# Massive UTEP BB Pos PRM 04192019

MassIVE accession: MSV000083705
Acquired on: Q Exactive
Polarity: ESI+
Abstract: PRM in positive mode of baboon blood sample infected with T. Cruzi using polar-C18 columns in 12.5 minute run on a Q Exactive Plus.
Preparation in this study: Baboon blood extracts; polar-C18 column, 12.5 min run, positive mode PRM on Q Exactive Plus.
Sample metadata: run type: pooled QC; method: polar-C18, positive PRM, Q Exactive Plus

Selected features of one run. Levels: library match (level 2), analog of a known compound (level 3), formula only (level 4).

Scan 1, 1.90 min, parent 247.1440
55.0551 51
57.0704 64
60.0814 612 C3H10N+
84.9601 80
93.0699 62
95.0858 64
107.0854 58
118.0652 280 C8H8N+
124.0870 362
144.0806 100 C10H10N+
146.0600 722 C9H8NO+
188.0705 999 C11H10NO2+ (C3H9N lost)
196.9045 235
223.9032 57
224.8978 391
224.9265 282
247.1433 64 precursor
Result: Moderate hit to Hypaphorine, C[N+](C)(C)C(Cc1c[nH]c2ccccc12)C(=O)[O-]; C14H18N2O2 as [M+H]+. The formula is firmer than the structure. Class: Organic acids and derivatives / Carboxylic acids and derivatives.

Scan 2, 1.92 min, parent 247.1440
60.0815 658 C3H10N+ protonated trimethylamine
66.0757 17
81.0702 20
83.9512 15
84.9600 35
89.8709 16
91.0545 29
95.0856 19
118.0651 262 C8H8N+
124.0867 97
128.0375 15
144.0808 142 C10H10N+
146.0598 833 C9H8NO+
170.0597 21 C11H8NO+ (C3H11NO lost)
188.0704 999 C11H10NO2+ (C3H9N lost)
196.9033 61
196.9323 32
224.8988 107
224.9268 85
247.1421 86 precursor
Result: Hypaphorine, C14H18N2O2, [M+H]+, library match (level 2). SMILES C[N+](C)(C)C(Cc1c[nH]c2ccccc12)C(=O)[O-]. Compound class: Organic acids and derivatives / Carboxylic acids and derivatives.

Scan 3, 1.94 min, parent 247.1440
60.0814 653 C3H10N+ protonated trimethylamine
91.0544 10
118.0651 246 C8H8N+
124.0868 42
142.0654 14
143.0728 18
144.0447 11
144.0805 136 C10H10N+
146.0599 804 C9H8NO+
170.0603 55 C11H8NO+ (C3H11NO lost)
188.0704 999 C11H10NO2+ (C3H9N lost)
196.9339 10
224.8984 46
224.9271 44
247.1448 88 precursor
Result: [M+H]+, C14H18N2O2, C[N+](C)(C)C(Cc1c[nH]c2ccccc12)C(=O)[O-], Hypaphorine [level 2]. (Carboxylic acids and derivatives)

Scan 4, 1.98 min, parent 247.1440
60.0814 654 C3H10N+ protonated trimethylamine
117.0699 23 C9H9+
118.0652 244 C8H8N+
124.0868 23
142.0651 21 C10H8N+
143.0726 36
144.0806 174 C10H10N+
146.0598 761 C9H8NO+
170.0599 50 C11H8NO+ (C3H11NO lost)
188.0704 999 C11H10NO2+ (C3H9N lost)
196.9036 20
223.9023 21
224.8988 28
224.9269 22
247.1446 89 precursor
Result: Neutral formula C14H18N2O2 ([M+H]+); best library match Hypaphorine, SMILES C[N+](C)(C)C(Cc1c[nH]c2ccccc12)C(=O)[O-]. (Carboxylic acids and derivatives)

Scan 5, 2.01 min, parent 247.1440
60.0814 626 C3H10N+ protonated trimethylamine
117.0700 20 C9H9+
118.0651 270 C8H8N+
124.0869 21
142.0650 19 C10H8N+
143.0726 28
144.0807 163 C10H10N+
146.0598 742 C9H8NO+
170.0600 59 C11H8NO+ (C3H11NO lost)
188.0703 999 C11H10NO2+ (C3H9N lost)
224.8988 23
224.9268 19
247.1444 83 precursor
Result: Level 2: Hypaphorine | C14H18N2O2 | [M+H]+ | C[N+](C)(C)C(Cc1c[nH]c2ccccc12)C(=O)[O-]. Class: Carboxylic acids and derivatives.

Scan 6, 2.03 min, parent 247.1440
60.0814 616 C3H10N+ protonated trimethylamine
84.9604 14
117.0699 21 C9H9+
118.0651 255 C8H8N+
124.0868 21
142.0651 17 C10H8N+
143.0730 27
144.0806 152 C10H10N+
146.0598 782 C9H8NO+
170.0599 53 C11H8NO+ (C3H11NO lost)
188.0703 999 C11H10NO2+ (C3H9N lost)
224.8984 20
224.9269 14
247.1449 92 precursor
Result: Hypaphorine, C14H18N2O2, [M+H]+, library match (level 2). SMILES C[N+](C)(C)C(Cc1c[nH]c2ccccc12)C(=O)[O-]. Belongs to Carboxylic acids and derivatives.

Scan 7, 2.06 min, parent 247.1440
60.0814 626 C3H10N+ protonated trimethylamine
117.0699 20
118.0651 275 C8H8N+
124.0868 39
143.0725 36
144.0806 157 C10H10N+
146.0598 785 C9H8NO+
170.0599 61 C11H8NO+ (C3H11NO lost)
188.0703 999 C11H10NO2+ (C3H9N lost)
196.9037 17
223.9019 18
224.8984 24
224.9274 28
247.1441 95 precursor
Result: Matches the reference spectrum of Hypaphorine. Formula C14H18N2O2, ion [M+H]+, structure C[N+](C)(C)C(Cc1c[nH]c2ccccc12)C(=O)[O-]. Compound class: Carboxylic acids and derivatives.

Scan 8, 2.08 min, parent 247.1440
60.0815 698 C3H10N+ protonated trimethylamine
84.9601 16
93.0702 10
95.0858 12
117.0696 13
118.0651 276 C8H8N+
124.0870 50
130.1227 11
142.0653 13
143.0730 34
144.0807 183 C10H10N+
146.0598 866 C9H8NO+
170.0599 56 C11H8NO+ (C3H11NO lost)
188.0704 999 C11H10NO2+ (C3H9N lost)
196.9042 20
196.9318 12
223.9014 14
224.8985 49
224.9269 40
247.1455 94 precursor
Result: Putatively Hypaphorine (C14H18N2O2, [M+H]+): C[N+](C)(C)C(Cc1c[nH]c2ccccc12)C(=O)[O-]. Compound class: Organic acids and derivatives > Carboxylic acids and derivatives.

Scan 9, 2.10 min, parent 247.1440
60.0814 605 C3H10N+ protonated trimethylamine
81.0702 25
84.9600 24
95.0859 17
109.1012 23
117.0698 26
118.0653 241 C8H8N+
124.0869 142
142.0652 35
144.0805 170 C10H10N+
146.0599 705 C9H8NO+
170.0597 31 C11H8NO+ (C3H11NO lost)
188.0705 999 C11H10NO2+ (C3H9N lost)
195.9079 18
196.9030 21
196.9330 22
223.9030 21
224.8991 58
224.9267 71
228.8749 16
228.9132 17
247.1423 76 precursor
Result: C14H18N2O2, seen as [M+H]+. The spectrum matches Hypaphorine, C[N+](C)(C)C(Cc1c[nH]c2ccccc12)C(=O)[O-] (MSI level 2). Class: Organic acids and derivatives / Carboxylic acids and derivatives.

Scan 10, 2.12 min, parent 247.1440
60.0814 652 C3H10N+
84.9600 55
85.0288 188
86.0321 57
95.0857 52
96.9294 30
118.0650 179 C8H8N+
121.1011 30
124.0869 314
144.0807 210 C10H10N+
146.0599 835 C9H8NO+
167.1455 29
170.0600 40
188.0704 999 C11H10NO2+ (C3H9N lost)
196.9038 43
205.9279 46
206.8890 31
223.9020 50
224.8994 245
224.9268 176
228.9149 30
247.1400 45
Result: Formula C14H18N2O2, ion [M+H]+. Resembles Hypaphorine (c1(CC(C(=O)[O-])[N+](C)(C)C)c[nH]c2ccccc12) but not peak for peak; possibly an isomer. Compound class: Organic acids and derivatives > Carboxylic acids and derivatives.

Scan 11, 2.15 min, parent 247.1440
56.9657 75
57.0705 109
60.0814 871 C3H10N+
67.0553 55
73.0652 61
85.0286 734
86.0320 428
93.0703 86
118.0650 127 C8H8N+
124.0869 646
144.0805 119 C10H10N+
146.0602 723 C9H8NO+
188.0702 999 C11H10NO2+ (C3H9N lost)
188.0990 119
196.9035 83
224.8983 340
224.9268 288
Result: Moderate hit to Hypaphorine, [nH]1cc(CC(C(=O)[O-])[N+](C)(C)C)c2ccccc12; C14H18N2O2 as [M+H]+. The formula is firmer than the structure. Belongs to Organic acids and derivatives > Carboxylic acids and derivatives.

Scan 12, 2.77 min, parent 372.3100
55.0549 69 C4H7+
70.0656 97 C4H8N+
71.0858 47 C5H11+
84.0812 999 C5H10N+
86.0967 92 C5H12N+
93.8905 49
95.0606 58
104.1072 49 C5H14NO+
130.0864 485 C6H12NO2+
141.0889 53
147.1124 873
179.9854 51
197.0037 53
327.1997 101
365.9016 56
Result: The ion is C21H42NO4+. Class: Carboxylic acids and derivatives.

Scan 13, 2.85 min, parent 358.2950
67.0548 747 C5H7+
70.0656 348 C4H8N+
84.0447 681 C4H6NO+
86.0967 198 C5H12N+
89.0601 204
103.0393 649 C4H7O3+
109.1018 559 C8H13+
119.0858 399 C9H11+
137.0459 176
137.0961 999 C9H13O+
140.0680 705
154.1229 206 C9H16NO+
166.1230 204 C10H16NO+
172.1333 169 C9H18NO2+
184.1332 300 C10H18NO2+
220.1333 616
230.1380 656 C11H20NO4+
248.1271 204
277.1563 168
305.1468 234
341.1760 173
350.3878 184
Result: The ion is C20H40NO4+.

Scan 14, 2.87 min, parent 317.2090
55.0549 25
56.9654 33
67.0668 15
70.0658 17
79.0545 19
84.0812 999 C5H10N+
86.0970 33
91.0547 20
93.0702 22
104.1074 18
109.1014 25
110.0712 21
120.0807 21
130.0864 33
190.0503 22
197.8882 19
214.0175 18
254.1754 120 C14H24NO3+ (CH5NO2 lost)
281.8609 29
293.8608 29
317.2077 282 precursor
Result: Likely formula C15H28N2O5 ([M+H]+, ion C15H29N2O5+). Class: Carboxylic acids and derivatives.
Possible structures for C15H28N2O5 [M+H]+ (probability): 9-[[(5S)-5-amino-5-carboxypentyl]amino]-9-oxononanoic acid, NC(CCCCNC(=O)CCCCCCCC(=O)O)C(=O)O, p=0.30 | 9-[[(1S)-5-amino-1-carboxypentyl]amino]-9-oxononanoic acid, NCCCCC(NC(=O)CCCCCCCC(=O)O)C(=O)O (in silico), p=0.13 | something else, p=0.57

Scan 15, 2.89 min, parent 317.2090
55.0550 25
67.0549 11
70.0658 17
83.0860 18
84.0812 999 C5H10N+
125.0963 10
129.1023 25
130.0864 64 C6H12NO2+
147.1127 18
236.1645 21
253.1908 31
254.1744 132 C14H24NO3+ (CH5NO2 lost)
293.8611 10
299.1961 23
317.2069 358 precursor
Result: Likely formula C15H28N2O5 ([M+H]+, ion C15H29N2O5+). Class: Carboxylic acids and derivatives.
Possible structures for C15H28N2O5 [M+H]+ (probability): 9-[[(5S)-5-amino-5-carboxypentyl]amino]-9-oxononanoic acid, NC(CCCCNC(=O)CCCCCCCC(=O)O)C(=O)O, p=0.34 | 9-[[(1S)-5-amino-1-carboxypentyl]amino]-9-oxononanoic acid, NCCCCC(NC(=O)CCCCCCCC(=O)O)C(=O)O (in silico), p=0.13 | something else, p=0.53

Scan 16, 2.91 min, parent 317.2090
55.0549 35
69.0703 18
70.0656 35
81.0700 17
83.0857 26
84.0812 999 C5H10N+
84.9600 29
86.0968 22
91.0544 19
97.1009 22
128.0709 19
129.1026 23
130.0861 69 C6H12NO2+
155.9414 18
184.0731 24
253.1897 19
254.1735 164 C14H24NO3+ (CH5NO2 lost)
281.8595 27
283.2119 18
293.8596 28
294.8637 19
317.2067 423 precursor
Result: Likely formula C15H28N2O5 ([M+H]+, ion C15H29N2O5+). Class: Carboxylic acids and derivatives.
Possible structures for C15H28N2O5 [M+H]+ (probability): 9-[[(5S)-5-amino-5-carboxypentyl]amino]-9-oxononanoic acid, NC(CCCCNC(=O)CCCCCCCC(=O)O)C(=O)O, p=0.34 | 9-[[(1S)-5-amino-1-carboxypentyl]amino]-9-oxononanoic acid, NCCCCC(NC(=O)CCCCCCCC(=O)O)C(=O)O (in silico), p=0.13 | something else, p=0.53

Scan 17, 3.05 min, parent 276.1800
55.0550 194 C4H7+
56.9655 76
57.0705 71 C4H9+
60.0451 999 C2H6NO+
81.0704 75 C6H9+
83.0859 64 C6H11+
84.9600 65
88.0394 137 C3H6NO2+
97.1014 270 C7H13+
106.0501 643 C3H8NO3+
125.0960 241 C8H13O+
194.1175 330 C11H16NO2+ (C2H10O3 lost)
196.9032 74
197.8907 74
208.8827 81
212.1277 460 C11H18NO3+ (C2H8O2 lost)
224.8984 151
226.8927 72
230.1381 167 C11H20NO4+ (C2H6O lost)
252.8721 90
253.0540 72
258.1326 628
Result: Likely formula C13H25NO5 ([M+H]+, ion C13H26NO5+).
Possible structures for C13H25NO5 [M+H]+ (probability): 3-hydroxydecanoyl serine, CCCCCCCC(O)CC(=O)NC(CO)C(=O)O, p=0.23 | something else, p=0.77

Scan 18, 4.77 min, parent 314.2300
60.0814 106 C3H10N+
67.0548 22
69.0704 29
72.0812 21
79.0546 28
81.0701 20
84.9600 26
85.0288 999 C4H5O2+
91.0544 64 C7H7+
92.0580 22
93.0702 26
95.0496 20
95.0856 18
120.0804 25
133.0645 18
144.1017 28
255.1588 25
268.0960 32
314.2321 516 precursor
Result: The ion is C17H32NO4+. Class: Fatty Acyls.

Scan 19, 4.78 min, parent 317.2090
55.0549 88 C4H7+
67.0547 95 C5H7+
71.0861 374 C5H11+
79.0548 181 C6H7+
81.0703 181 C6H9+
91.0545 191 C7H7+
93.0702 172 C7H9+
99.0806 216 C6H11O+
105.0701 208 C8H9+
117.0696 223 C9H9+
119.0856 165 C9H11+
129.0698 211 C10H9+
131.0854 159 C10H11+
141.0696 99 C11H9+
143.0857 455 C11H11+
157.1005 232 C12H13+
185.0957 254 C13H13O+
201.1275 218 C14H17O+
203.1065 387 C13H15O2+
281.1894 149 C20H25O+ (2 H2O lost)
299.2009 449 C20H27O2+ (H2O lost)
317.2114 999 precursor
Result: The ion is best explained as C20H29O3+.

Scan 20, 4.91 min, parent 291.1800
55.0549 412 C4H7+
57.0707 210 C4H9+
67.0548 103 C5H7+
79.0547 72 C6H7+
81.0706 87 C6H9+
83.0495 297 C5H7O+
89.0601 578 C4H9O2+
91.0546 104 C7H7+
93.0702 69 C7H9+
95.0859 90 C7H11+
101.0599 257 C5H9O2+
101.0967 58 C6H13O+
107.0705 95 C4H11O3+
107.0858 66 C8H11+
111.0442 393 C6H7O2+
129.0548 63 C6H9O3+
145.1223 223 C8H17O2+
155.0703 457 C8H11O3+
163.1325 466 C8H19O3+
173.0808 999 C8H13O4+
273.1071 54
273.1852 69
Result: Likely formula C14H26O6 ([M+H]+, ion C14H27O6+).
Possible structures for C14H26O6 [M+H]+ (probability): 6-[2-(2-butoxyethoxy)ethoxy]-6-oxohexanoic acid, CCCCOCCOCCOC(=O)CCCCC(=O)O, p=0.46 | something else, p=0.54

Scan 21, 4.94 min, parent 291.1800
55.0549 359 C4H7+
57.0706 163 C4H9+
59.0498 45 C3H7O+
67.0549 31
83.0496 275 C5H7O+
83.0860 31
89.0238 28
89.0601 492 C4H9O2+
101.0600 301 C5H9O2+
101.0963 81 C6H13O+
107.0704 175 C4H11O3+
111.0442 451 C6H7O2+
113.0599 32
127.0753 35
129.0546 102 C6H9O3+
145.1222 209 C8H17O2+
155.0701 370 C8H11O3+
157.0858 46 C8H13O3+
163.1326 490 C8H19O3+
173.0807 999 C8H13O4+
217.1067 81 C10H17O5+ (C4H10O lost)
255.1587 52 C14H23O4+ (2 H2O lost)
Result: Likely formula C14H26O6 ([M+H]+, ion C14H27O6+).
Possible structures for C14H26O6 [M+H]+ (probability): 6-[2-(2-butoxyethoxy)ethoxy]-6-oxohexanoic acid, CCCCOCCOCCOC(=O)CCCCC(=O)O, p=0.46 | something else, p=0.54

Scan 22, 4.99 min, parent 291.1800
55.0550 338 C4H7+
57.0341 51 C3H5O+
57.0705 257 C4H9+
59.0498 55 C3H7O+
67.0549 42 C5H7+
69.0341 42 C4H5O+
69.0706 42 C5H9+
83.0494 250 C5H7O+
89.0601 519 C4H9O2+
91.0548 42 C7H7+
101.0599 200 C5H9O2+
101.0963 62 C6H13O+
107.0706 124 C4H11O3+
111.0442 379 C6H7O2+
129.0544 111 C6H9O3+
145.1220 173 C8H17O2+
149.0965 47 C10H13O+
155.0703 361 C8H11O3+
163.1325 491 C8H19O3+
173.0807 999 C8H13O4+
177.1463 60
255.1574 58 C14H23O4+ (2 H2O lost)
Result: Likely formula C14H26O6 ([M+H]+, ion C14H27O6+).
Possible structures for C14H26O6 [M+H]+ (probability): 6-[2-(2-butoxyethoxy)ethoxy]-6-oxohexanoic acid, CCCCOCCOCCOC(=O)CCCCC(=O)O, p=0.46 | something else, p=0.54

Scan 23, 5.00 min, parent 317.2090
57.0342 17
57.0706 11
60.0814 105
61.0847 14
67.0548 15
69.0704 11
71.0861 19
79.0546 17
81.0703 21
85.0288 999 C4H5O2+
86.0321 295
93.0698 12
95.0857 43 C7H11+
105.0704 15
121.1014 10
137.0460 75
185.0945 11
203.1066 12
227.9760 10
258.1786 63
299.1980 14
317.2126 48 precursor
Result: The ion is C20H29O3+.

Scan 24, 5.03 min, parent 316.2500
57.0704 16
60.0814 124 C3H10N+
71.0861 19
77.9431 19
85.0288 999 C4H5O2+
86.0967 65 C5H12N+
89.1020 14
91.0544 15
93.0704 26
104.1073 31
109.8485 15
120.0807 19
124.9997 17
184.0729 26
240.0997 22
257.1747 38
316.2483 572 precursor
Result: The ion is C17H34NO4+. Class: Fatty Acyls.

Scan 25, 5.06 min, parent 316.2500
55.0550 55
56.9656 36
60.0814 49 C3H10N+
67.0548 121
71.0861 35 C5H11+
79.0548 43
81.0704 112 C6H9+
85.0288 999 C4H5O2+
86.0967 52
93.0702 56
95.0859 39 C7H11+
98.9750 40
104.1072 66
107.0857 35
124.9985 33
137.0457 37
180.0019 32
184.0728 62
240.0982 38
257.1736 51 C14H25O4+ (C3H9N lost)
283.8005 34
316.2475 519 precursor
Result: Tentative: CAR 10:0 (C17H33NO4, [M+H]+). (acylcarnitine)
